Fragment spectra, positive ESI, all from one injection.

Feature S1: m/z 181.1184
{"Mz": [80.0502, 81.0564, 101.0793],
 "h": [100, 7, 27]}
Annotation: No confident match or formula. Observed at 1.0 min.

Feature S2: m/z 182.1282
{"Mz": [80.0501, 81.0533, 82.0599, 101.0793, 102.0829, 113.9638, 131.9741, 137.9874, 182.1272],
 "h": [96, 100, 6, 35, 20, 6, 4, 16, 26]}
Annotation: Not annotated. Observed at 1.1 min.

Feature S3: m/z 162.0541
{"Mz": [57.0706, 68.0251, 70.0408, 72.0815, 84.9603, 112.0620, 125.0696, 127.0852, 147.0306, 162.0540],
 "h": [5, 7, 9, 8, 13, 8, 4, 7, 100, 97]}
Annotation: Unassigned. Observed at 1.1 min.

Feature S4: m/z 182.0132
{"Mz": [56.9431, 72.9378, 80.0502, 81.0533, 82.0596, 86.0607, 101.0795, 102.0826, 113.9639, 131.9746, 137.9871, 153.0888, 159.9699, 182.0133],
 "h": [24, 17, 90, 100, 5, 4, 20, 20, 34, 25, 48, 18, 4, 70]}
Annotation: No annotation. Observed at 1.1 min.

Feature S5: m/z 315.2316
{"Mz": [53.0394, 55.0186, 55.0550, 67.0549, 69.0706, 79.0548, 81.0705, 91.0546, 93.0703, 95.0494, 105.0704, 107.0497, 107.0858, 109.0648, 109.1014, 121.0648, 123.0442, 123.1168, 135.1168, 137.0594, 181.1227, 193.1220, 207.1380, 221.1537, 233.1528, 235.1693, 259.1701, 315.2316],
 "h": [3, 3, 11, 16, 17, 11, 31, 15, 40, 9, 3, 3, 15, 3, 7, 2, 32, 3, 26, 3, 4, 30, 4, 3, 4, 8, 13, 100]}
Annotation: Ion C21H31O2+, likely [M+H]+ of C21H30O2; structure open. (p = 0.97). Observed at 1.1 min.
Chance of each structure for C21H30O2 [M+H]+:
delta9-Tetrahydrocannabinol, CCCCCc1cc(O)c2c(c1)OC(C)(C)C1CCC(C)=CC21: 0.16
Cannabidiol, C=C(C)C1CCC(C)=CC1c1c(O)cc(CCCCC)cc1O: 0.14
C=C(C)C1CC(C)C=CC1c1c(O)cc(CCCCC)cc1O: 0.04
C=C(C)C1CCC=C(C)C1c1c(O)cc(CCCCC)cc1O: 0.04
not listed: 0.62
Fragment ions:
53.0394 C4H5+
55.0186 C3H3O+
55.0550 C4H7+
67.0549 C5H7+
69.0706 C5H9+
79.0548 C6H7+
81.0705 C6H9+
91.0546 C7H7+
93.0703 C7H9+
95.0494 C6H7O+
105.0704 C8H9+
107.0497 C7H7O+
107.0858 C8H11+
109.0648 C7H9O+
109.1014 C8H13+
121.0648 C8H9O+
123.0442 C7H7O2+
123.1168 C9H15+
135.1168 C10H15+
137.0594 C8H9O2+
181.1227 C11H17O2+
193.1220 C12H17O2+
207.1380 C13H19O2+
221.1537 C14H21O2+ (C7H10 lost)
235.1693 C15H23O2+ (C6H8 lost)
259.1701 C17H23O2+ (C4H8 lost)
315.2316 C21H31O2+ precursor

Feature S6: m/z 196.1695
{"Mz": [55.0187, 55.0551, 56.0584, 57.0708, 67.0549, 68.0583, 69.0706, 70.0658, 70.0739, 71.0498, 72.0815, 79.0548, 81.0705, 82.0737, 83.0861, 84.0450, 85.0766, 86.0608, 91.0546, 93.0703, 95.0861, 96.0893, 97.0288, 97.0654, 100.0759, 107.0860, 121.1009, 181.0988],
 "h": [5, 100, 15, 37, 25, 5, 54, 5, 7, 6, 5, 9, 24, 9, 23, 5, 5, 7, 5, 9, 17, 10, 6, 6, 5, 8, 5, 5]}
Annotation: The ion is C12H22NO+. (p = 1.00). Observed at 1.2 min.
Fragment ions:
55.0187 C3H3O+
55.0551 C4H7+
57.0708 C4H9+
67.0549 C5H7+
69.0706 C5H9+
70.0658 C4H8N+
71.0498 C4H7O+
72.0815 C4H10N+
79.0548 C6H7+
81.0705 C6H9+
83.0861 C6H11+
84.0450 C4H6NO+
86.0608 C4H8NO+
91.0546 C7H7+
93.0703 C7H9+
95.0861 C7H11+
97.0654 C6H9O+ (C6H13N lost)
100.0759 C5H10NO+ (C7H12 lost)
107.0860 C8H11+ (C4H11NO lost)
121.1009 C9H13+ (C3H9NO lost)

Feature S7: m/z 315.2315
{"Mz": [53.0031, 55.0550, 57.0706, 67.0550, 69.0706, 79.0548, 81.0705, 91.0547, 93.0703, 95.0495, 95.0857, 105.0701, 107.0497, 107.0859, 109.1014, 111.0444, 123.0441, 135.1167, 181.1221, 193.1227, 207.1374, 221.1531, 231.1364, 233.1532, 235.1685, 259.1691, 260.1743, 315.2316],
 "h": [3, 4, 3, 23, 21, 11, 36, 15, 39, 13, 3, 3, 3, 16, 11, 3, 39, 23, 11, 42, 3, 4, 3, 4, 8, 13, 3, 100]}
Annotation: Ion C21H31O2+, likely [M+H]+ of C21H30O2; structure open. (p = 0.97). Observed at 1.2 min.
Chance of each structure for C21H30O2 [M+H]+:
delta9-Tetrahydrocannabinol, CCCCCc1cc(O)c2c(c1)OC(C)(C)C1CCC(C)=CC21: 0.16
Cannabidiol, C=C(C)C1CCC(C)=CC1c1c(O)cc(CCCCC)cc1O: 0.14
C=C(C)C1CC(C)C=CC1c1c(O)cc(CCCCC)cc1O: 0.04
C=C(C)C1CCC=C(C)C1c1c(O)cc(CCCCC)cc1O: 0.04
not listed: 0.62
Fragment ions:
53.0031 C3HO+
55.0550 C4H7+
57.0706 C4H9+
67.0550 C5H7+
69.0706 C5H9+
79.0548 C6H7+
81.0705 C6H9+
91.0547 C7H7+
93.0703 C7H9+
95.0495 C6H7O+
95.0857 C7H11+
105.0701 C8H9+
107.0497 C7H7O+
107.0859 C8H11+
109.1014 C8H13+
111.0444 C6H7O2+
123.0441 C7H7O2+
135.1167 C10H15+
181.1221 C11H17O2+
193.1227 C12H17O2+
207.1374 C13H19O2+
221.1531 C14H21O2+ (C7H10 lost)
233.1532 C15H21O2+ (C6H10 lost)
259.1691 C17H23O2+ (C4H8 lost)
315.2316 C21H31O2+ precursor

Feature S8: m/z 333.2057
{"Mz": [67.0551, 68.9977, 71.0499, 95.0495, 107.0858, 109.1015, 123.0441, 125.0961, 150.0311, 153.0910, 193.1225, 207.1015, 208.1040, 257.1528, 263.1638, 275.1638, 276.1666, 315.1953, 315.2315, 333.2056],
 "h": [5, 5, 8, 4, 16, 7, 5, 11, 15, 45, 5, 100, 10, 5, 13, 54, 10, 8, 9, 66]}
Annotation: Ion C20H29O4+, likely [M+H]+ of C20H28O4; structure open. Class: Benzopyrans. (p = 0.97). Observed at 1.2 min.
Chance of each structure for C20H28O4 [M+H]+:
Cannabichromanon, CCCCCc1cc(O)c2c(c1)OC(C)(C)C(CCC(C)=O)C2=O: 0.53
not listed: 0.47
Fragment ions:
67.0551 C5H7+
68.9977 C3HO2+
71.0499 C4H7O+
95.0495 C6H7O+
107.0858 C8H11+
109.1015 C8H13+
123.0441 C7H7O2+
125.0961 C8H13O+
150.0311 C8H6O3+•
153.0910 C9H13O2+
193.1225 C12H17O2+
207.1015 C12H15O3+
263.1638 C16H23O3+ (C4H6O lost)
275.1638 C17H23O3+ (C3H6O lost)
315.1953 C20H27O3+ (H2O lost)
333.2056 C20H29O4+ precursor

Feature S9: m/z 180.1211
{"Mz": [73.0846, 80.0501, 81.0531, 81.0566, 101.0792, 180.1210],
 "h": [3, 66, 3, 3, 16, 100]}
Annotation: Unassigned. Observed at 1.2 min.

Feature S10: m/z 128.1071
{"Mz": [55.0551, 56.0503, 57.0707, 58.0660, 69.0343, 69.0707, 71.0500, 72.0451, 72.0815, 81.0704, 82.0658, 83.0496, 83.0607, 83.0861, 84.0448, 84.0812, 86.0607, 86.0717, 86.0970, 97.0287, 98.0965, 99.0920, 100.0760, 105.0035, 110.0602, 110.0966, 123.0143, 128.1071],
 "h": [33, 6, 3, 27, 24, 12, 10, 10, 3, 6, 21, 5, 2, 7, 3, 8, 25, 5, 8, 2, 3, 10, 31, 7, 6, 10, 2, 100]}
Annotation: The ion is C7H14NO+. (p = 0.99). Observed at 1.2 min.
Fragment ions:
55.0551 C4H7+ (C3H7NO lost)
56.0503 C3H6N+ (C4H8O lost)
57.0707 C4H9+ (C3H5NO lost)
58.0660 C3H8N+ (C4H6O lost)
69.0343 C4H5O+ (C3H9N lost)
69.0707 C5H9+ (C2H5NO lost)
71.0500 C4H7O+ (C3H7N lost)
72.0451 C3H6NO+ (C4H8 lost)
72.0815 C4H10N+ (C3H4O lost)
81.0704 C6H9+ (CH5NO lost)
82.0658 C5H8N+ (C2H6O lost)
83.0496 C5H7O+ (C2H7N lost)
83.0861 C6H11+ (CH3NO lost)
84.0448 C4H6NO+ (C3H8 lost)
84.0812 C5H10N+ (C2H4O lost)
86.0607 C4H8NO+ (C3H6 lost)
86.0970 C5H12N+ (C2H2O lost)
98.0965 C6H12N+ (CH2O lost)
100.0760 C5H10NO+ (C2H4 lost)
110.0966 C7H12N+ (H2O lost)
128.1071 C7H14NO+ precursor

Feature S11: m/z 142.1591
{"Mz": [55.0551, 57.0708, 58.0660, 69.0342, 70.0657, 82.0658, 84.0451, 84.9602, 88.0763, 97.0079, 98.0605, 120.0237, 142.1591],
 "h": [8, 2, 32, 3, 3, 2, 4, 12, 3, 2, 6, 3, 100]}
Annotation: The ion is C9H20N+. (p = 0.99). Observed at 1.2 min.
Fragment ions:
55.0551 C4H7+ (C5H13N lost)
57.0708 C4H9+ (C5H11N lost)
58.0660 C3H8N+ (C6H12 lost)
70.0657 C4H8N+ (C5H12 lost)
142.1591 C9H20N+ precursor

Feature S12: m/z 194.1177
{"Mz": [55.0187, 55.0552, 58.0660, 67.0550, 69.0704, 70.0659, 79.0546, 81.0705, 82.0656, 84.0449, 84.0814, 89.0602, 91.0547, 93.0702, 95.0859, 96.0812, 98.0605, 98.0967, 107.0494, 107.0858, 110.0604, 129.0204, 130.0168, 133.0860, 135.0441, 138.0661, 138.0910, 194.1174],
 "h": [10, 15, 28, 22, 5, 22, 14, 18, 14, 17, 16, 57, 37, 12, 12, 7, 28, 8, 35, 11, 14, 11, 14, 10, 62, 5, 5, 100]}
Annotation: The ion is C11H16NO2+. (p = 0.90). Observed at 1.3 min.
Fragment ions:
55.0187 C3H3O+
55.0552 C4H7+
58.0660 C3H8N+
67.0550 C5H7+
69.0704 C5H9+
70.0659 C4H8N+
79.0546 C6H7+
81.0705 C6H9+
82.0656 C5H8N+
84.0449 C4H6NO+
84.0814 C5H10N+
91.0547 C7H7+
93.0702 C7H9+
95.0859 C7H11+ (C4H5NO2 lost)
96.0812 C6H10N+ (C5H6O2 lost)
98.0605 C5H8NO+ (C6H8O lost)
98.0967 C6H12N+ (C5H4O2 lost)
107.0494 C7H7O+ (C4H9NO lost)
107.0858 C8H11+ (C3H5NO2 lost)
110.0604 C6H8NO+ (C5H8O lost)
135.0441 C8H7O2+ (C3H9N lost)
138.0910 C8H12NO+ (C3H4O lost)
194.1174 C11H16NO2+ precursor

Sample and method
Organism listed for the study: Water
Method: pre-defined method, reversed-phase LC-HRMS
Material: drinking water passive sampler extract
